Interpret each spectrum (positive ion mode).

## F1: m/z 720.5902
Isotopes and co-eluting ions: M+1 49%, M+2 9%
	184.0730	1.000
	86.0969	0.286 C5H12N+
	124.9998	0.170 C2H6O4P+
	60.0816	0.054 C3H10N+
Which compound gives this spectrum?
Lipid: PC O-32:0 (C40H82NO7P, [M+H]+). Only the total of carbons and double bonds is known. Observed at 688 s. CE 40.

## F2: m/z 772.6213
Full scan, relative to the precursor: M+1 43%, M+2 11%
	184.0729	1.000
	86.0969	0.273 C5H12N+
	124.9998	0.200 C2H6O4P+
	60.0816	0.060 C3H10N+
What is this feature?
Lipid: PC O-36:2 (C44H86NO7P, [M+H]+). Observed at 693 s. CE 40.

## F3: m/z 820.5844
	184.0730	1.000
	86.0969	0.298 C5H12N+
	124.9999	0.199 C2H6O4P+
	679.5649	0.158
	762.6002	0.079
	60.0816	0.058 C3H10N+
	91.0546	0.043 C7H7+
What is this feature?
Ion formula C47H83NO8P+; adduct and structure open. Class: Glycerophospholipids. Observed at 690 s. CE 40.

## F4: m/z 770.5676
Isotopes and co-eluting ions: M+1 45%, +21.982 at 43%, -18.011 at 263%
	184.0730	1.000
	629.5497	0.886 C41H73O4+
	86.0969	0.289 C5H12N+
	67.0550	0.258 C5H7+
	81.0704	0.256 C6H9+
	341.3037	0.245
	95.0860	0.244 C7H11+
	124.9998	0.188 C2H6O4P+
	57.0707	0.184 C4H9+
	93.0704	0.176 C7H9+
	79.0548	0.171 C6H7+
	91.0546	0.128 C7H7+
	71.0861	0.115 C5H11+
	121.1012	0.109 C9H13+
	107.0859	0.093 C8H11+
	69.0706	0.090 C5H9+
	55.0552	0.087 C4H7+
	109.1013	0.070 C8H13+
	83.0860	0.068 C6H11+
	105.0702	0.065 C8H9+
	98.9845	0.063 H4O4P+
	85.1016	0.062 C6H13+
What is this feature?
Ion formula C43H81NO8P+; adduct and structure open. Class: Glycerophospholipids. Observed at 683 s. CE 40.

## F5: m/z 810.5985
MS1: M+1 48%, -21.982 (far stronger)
	184.0731	1.000
	86.0970	0.406 C5H12N+
	124.9999	0.213 C2H6O4P+
	146.9816	0.192
	810.5965	0.145 C46H85NO8P+ precursor
	627.5309	0.103
	751.5219	0.096
	71.0737	0.064
	98.9845	0.045 H4O4P+
	60.0816	0.043 C3H10N+
Annotation?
C46H85NO8P+; most likely C46H84NO8P as [M+H]+. No structure assigned. Class: Glycerophospholipids. Observed at 689 s. CE 40.

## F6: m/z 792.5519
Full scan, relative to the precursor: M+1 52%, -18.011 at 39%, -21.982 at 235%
	184.0730	1.000
	651.5339	0.384 C41H72NaO4+
	86.0969	0.295 C5H12N+
	124.9999	0.195
	91.0547	0.112 C7H7+
	67.0549	0.106 C5H7+
	79.0548	0.087 C6H7+
	57.0708	0.084 C4H9+
	81.0704	0.080 C6H9+
	95.0861	0.069 C7H11+
	93.0704	0.060 C7H9+
	60.0815	0.055 C3H10N+
	71.0862	0.049 C5H11+
	386.2759	0.044
	71.0736	0.041
What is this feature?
Ion formula C43H80NNaO8P+; adduct and structure open. Class: Glycerophospholipids. Another ion of the same compound would help confirm this. Observed at 683 s. CE 40.

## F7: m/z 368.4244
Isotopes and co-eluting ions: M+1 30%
	368.4242	1.000 C25H54N+ precursor
	57.0707	0.069 C4H9+
	60.0815	0.048 C3H10N+
	71.0860	0.040 C5H11+
	102.1282	0.033 C6H16N+
	117.0540	0.030
	88.1129	0.025 C5H14N+
	64.8835	0.024
What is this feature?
Ion formula C25H54N+; adduct and structure open. Class: Organonitrogen compounds. Observed at 681 s. CE 40.

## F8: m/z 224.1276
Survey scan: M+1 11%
	224.1276	1.000 C12H18NO3+ precursor
	93.0703	0.642 C7H9+
	165.0544	0.329 C9H9O3+ (loss of C3H9N)
	121.0649	0.223 C8H9O+
	79.0548	0.204 C6H7+
	91.0547	0.164 C7H7+
	58.0660	0.147 C3H8N+
	60.0816	0.098 C3H10N+
	119.0491	0.068 C8H7O+
	103.0545	0.039 C8H7+
	53.0393	0.037 C4H5+
Annotation?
Ion formula C12H18NO3+; adduct and structure open. Observed at 695 s. CE 40.
Chance of each structure for C12H18NO3 [M]+: tyrosine betaine, C[N+](C)(C)C(Cc1ccc(O)cc1)C(=O)O, p=10%; C[N+](C)(C)CC(OC(=O)O)c1ccccc1 (in silico), p=5%; something else, p=85%

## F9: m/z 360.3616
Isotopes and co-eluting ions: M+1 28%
	360.3613	1.000 C25H46N+ precursor
	119.0855	0.767 C9H11+
	91.0546	0.612 C7H7+
	58.0659	0.255 C3H8N+
	268.2990	0.128 C18H38N+ (loss of C7H8)
	240.2681	0.071 C16H34N+
	117.0698	0.051 C9H9+
What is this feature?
C25H46N+; most likely C25H46N as [M]+. No structure assigned. Class: Benzene and substituted derivatives. Observed at 692 s. CE 40.
Chance of each structure for C25H46N [M]+: (4-ethylphenyl)methyl-dimethyl-tetradecylazanium, CCCCCCCCCCCCCC[N+](C)(C)Cc1ccc(CC)cc1, p=49%; Cetalkonium, CCCCCCCCCCCCCCCC[N+](C)(C)Cc1ccccc1, p=13%; something else, p=38%

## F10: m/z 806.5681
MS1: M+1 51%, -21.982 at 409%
	184.0730	1.000
	86.0969	0.286 C5H12N+
	124.9998	0.216 C2H6O4P+
	60.0816	0.053 C3H10N+
What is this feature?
Lipid PC 38:6 (C46H80NO8P, [M+H]+); chains and positions are not fixed. Observed at 690 s. CE 40.

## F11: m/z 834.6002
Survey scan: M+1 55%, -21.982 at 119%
	184.0730	1.000
	86.0969	0.293 C5H12N+
	124.9998	0.213 C2H6O4P+
	60.0816	0.057 C3H10N+
	98.9845	0.040 H4O4P+
What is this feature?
Lipid PC 40:6 (C48H84NO8P, [M+H]+); chains and positions are not fixed. Observed at 684 s. CE 40.

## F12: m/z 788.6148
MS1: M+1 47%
	184.0729	1.000
	86.0969	0.282 C5H12N+
	124.9997	0.201 C2H6O4P+
	60.0816	0.056 C3H10N+
Which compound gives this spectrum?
[M+H]+ of PC 36:1, C44H86NO8P (rule-based lipid annotation). Observed at 686 s. CE 40.

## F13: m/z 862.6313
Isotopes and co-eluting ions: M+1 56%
	184.0729	1.000
	86.0969	0.282 C5H12N+
	124.9997	0.199 C2H6O4P+
	60.0816	0.052 C3H10N+
	71.0736	0.041
Best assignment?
Level 3: PC 42:6 | C50H88NO8P | [M+H]+. Observed at 686 s. CE 40.

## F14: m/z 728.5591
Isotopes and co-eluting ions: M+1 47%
	339.2885	1.000 C21H39O3+
	365.3043	0.521 C23H41O3+
	67.0550	0.333 C5H7+
	81.0705	0.311 C6H9+
	95.0860	0.301 C7H11+
	69.0706	0.299 C5H9+
	390.2759	0.272 C20H41NO4P+
	55.0551	0.216
	83.0860	0.156 C6H11+
	109.1015	0.139 C8H13+
	364.2620	0.131 C18H39NO4P+
	79.0548	0.124 C6H7+
	337.2728	0.119 C21H37O3+
	93.0705	0.099 C7H9+
	121.1013	0.085 C9H13+
	97.1015	0.084 C7H13+
	107.0859	0.081 C8H11+
	57.0707	0.080
	57.0343	0.073
	135.1169	0.066 C10H15+
	91.0546	0.061 C7H7+
	266.2841	0.054 C18H36N+
Annotation?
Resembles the [M+H]+ spectrum of PE O-38:3 (m/z 756.5902); the precursor differs by -C2H4. 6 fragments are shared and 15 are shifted. Ion C41H79NO7P+, neutral C41H78NO7P. The link is tentative. Observed at 681 s. CE 40.

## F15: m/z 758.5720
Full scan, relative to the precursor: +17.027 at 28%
	184.0730	1.000
	86.0969	0.261 C5H12N+
	124.9998	0.195 C2H6O4P+
	617.5502	0.079 C40H73O4+
	60.0816	0.044 C3H10N+
What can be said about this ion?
Ion formula C42H81NO8P+; adduct and structure open. Observed at 689 s. CE 40.

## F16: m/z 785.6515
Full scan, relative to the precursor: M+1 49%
	184.0729	1.000
	86.0969	0.290 C5H12N+
	124.9998	0.198 C2H6O4P+
	60.0816	0.052 C3H10N+
What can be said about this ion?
Lipid SM 40:2;O2 (C45H89N2O6P, [M+H]+); chains and positions are not fixed. Observed at 682 s. CE 40.

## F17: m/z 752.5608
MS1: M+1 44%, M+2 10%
	361.2727	1.000 C23H37O3+
	392.2910	0.402 C24H40O4+•
	67.0549	0.361 C5H7+
	91.0546	0.347 C7H7+
	79.0548	0.306 C6H7+
	81.0704	0.297 C6H9+
	93.0703	0.240 C7H9+
	105.0701	0.211 C8H9+
	95.0859	0.204 C7H11+
	119.0855	0.178 C9H11+
	294.3148	0.156 C20H40N+
	69.0706	0.135 C5H9+
	88.1125	0.115 C5H14N+
	55.0551	0.115 C4H7+
	107.0857	0.111 C8H11+
	133.1010	0.093 C10H13+
	203.1790	0.092 C15H23+
	121.1012	0.091 C9H13+
	97.0651	0.070 C6H9O+
	109.1015	0.067 C8H13+
	117.0699	0.065 C9H9+
	131.0854	0.062 C10H11+
What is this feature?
Ion formula C43H79NO7P+; adduct and structure open. Class: Glycerophospholipids. Observed at 682 s. CE 40.

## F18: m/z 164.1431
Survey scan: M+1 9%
	164.1431	1.000 C11H18N+ precursor
	149.1197	0.083 C10H15N+•
	135.1041	0.045 C9H13N+•
	119.0857	0.026 C9H11+ (loss of C2H7N)
	148.1119	0.014 C10H14N+ (loss of CH4)
	75.0933	0.012
	112.8880	0.011
	106.0369	0.011
	136.0754	0.011
What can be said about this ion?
C11H18N+; most likely C11H17N as [M+H]+. No structure assigned. Observed at 679 s. CE 40.

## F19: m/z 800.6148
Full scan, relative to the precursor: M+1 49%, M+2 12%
	184.0731	1.000
	86.0970	0.294 C5H12N+
	124.9999	0.200 C2H6O4P+
	60.0816	0.054 C3H10N+
Annotation?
Ion formula C45H87NO8P+; adduct and structure open. Observed at 689 s. CE 40.

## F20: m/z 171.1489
	100.1124	1.000 C6H14N+ (loss of C3H5NO)
	171.1490	0.129 C9H19N2O+ precursor
	72.0451	0.101 C3H6NO+ (loss of C6H13N)
	89.0714	0.090 C3H9N2O+ (loss of C6H10)
	72.0814	0.062 C4H10N+ (loss of C5H9NO)
	55.0551	0.055 C4H7+
Best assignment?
C9H19N2O+; most likely C9H18N2O as [M+H]+. No structure assigned. Observed at 689 s. CE 40.
Chance of each structure for C9H18N2O [M+H]+: 3-amino-N-cyclohexylpropanamide, NCCC(=O)NC1CCCCC1, p=4%; 1-Cyclohexyl-3-ethylurea, CCNC(=O)NC1CCCCC1, p=4%; 2-amino-N-cyclohexylpropanamide, CC(N)C(=O)NC1CCCCC1, p=3%; something else, p=89%

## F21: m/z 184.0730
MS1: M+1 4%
	184.0730	1.000
	86.0969	0.741 C5H12N+ (loss of H3PO4)
	124.9998	0.587 C2H6O4P+ (loss of C3H9N)
	60.0816	0.140 C3H10N+
	98.9845	0.120 H4O4P+ (loss of C5H11N)
	72.0813	0.061 C4H10N+
	71.0736	0.060
	96.0809	0.057
	98.0965	0.056
	139.1227	0.039
Identity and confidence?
Ion formula C5H15NO4P+; adduct and structure open. Possibly formed in the source. Observed at 694 s. CE 40.

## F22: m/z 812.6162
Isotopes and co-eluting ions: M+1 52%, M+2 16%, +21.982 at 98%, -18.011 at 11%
	184.0729	1.000
	86.0969	0.290 C5H12N+
	124.9998	0.194 C2H6O4P+
	60.0816	0.054 C3H10N+
	98.9845	0.041 H4O4P+
Identity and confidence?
Level 3: PC 38:3 | C46H86NO8P | [M+H]+. Observed at 686 s. CE 40.

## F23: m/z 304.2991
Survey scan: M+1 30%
	304.2989	1.000 C21H38N+ precursor
	91.0547	0.862 C7H7+
	58.0660	0.275 C3H8N+
	212.2367	0.221 C14H30N+ (loss of C7H8)
Annotation?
[M]+ of C21H38N: Benzododecinium, CCCCCCCCCCCC[N+](C)(C)Cc1ccccc1, or an isomer much like it. Observed at 680 s. CE 40.
Chance of each structure for C21H38N [M]+: Benzododecinium, CCCCCCCCCCCC[N+](C)(C)Cc1ccccc1, p=97%; something else, p=3%

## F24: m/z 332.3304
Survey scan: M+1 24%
	332.3303	1.000 C23H42N+ precursor
	119.0856	0.821 C9H11+
	91.0547	0.595 C7H7+
	58.0660	0.232 C3H8N+
	240.2680	0.116 C16H34N+ (loss of C7H8)
	212.2368	0.064 C14H30N+
	117.0701	0.053 C9H9+
Best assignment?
Tentative composition C23H42N+. Observed at 685 s. CE 40.
Chance of each structure for C23H42N [M]+: dodecyl-[(4-ethylphenyl)methyl]-dimethylazanium, CCCCCCCCCCCC[N+](C)(C)Cc1ccc(CC)cc1, p=27%; Benzyl-dimethyl-tetradecylammonium, CCCCCCCCCCCCCC[N+](C)(C)Cc1ccccc1, p=8%; dodecyl-dimethyl-(1-phenylpropan-2-yl)azanium, CCCCCCCCCCCC[N+](C)(C)C(C)Cc1ccccc1, p=6%; something else, p=59%

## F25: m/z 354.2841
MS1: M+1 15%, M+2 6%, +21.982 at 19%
	103.0757	1.000 C5H11O2+
	59.0500	0.360 C3H7O+
	87.0444	0.104 C4H7O2+
	57.0707	0.071 C4H9+
	316.7927	0.058
	350.8890	0.055
	92.9451	0.054
	94.9933	0.044
What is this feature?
C17H40NO6+; most likely C17H36O6 as [M+NH4]+. No structure assigned. Observed at 680 s. CE 40.
Chance of each structure for C17H36O6 [M+NH4]+: CCCCOCCOCCOCOCCOCCOCCCC, p=24%; something else, p=76%

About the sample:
Organism or sample type: Mus musculus
MS platform: Thermo Q Exactive Plus Orbitrap
This injection: time: 2 weeks post-surgery; treatment: transverse aortic constriction; material: heart; genotype: Fgf21 floxed control (wild type); method: positive ion mode, reversed phase C18; chromatography: Reversed phase; ACQUITY UPLC CSH C18 (100 x 2.1mm,1.7um)
Study: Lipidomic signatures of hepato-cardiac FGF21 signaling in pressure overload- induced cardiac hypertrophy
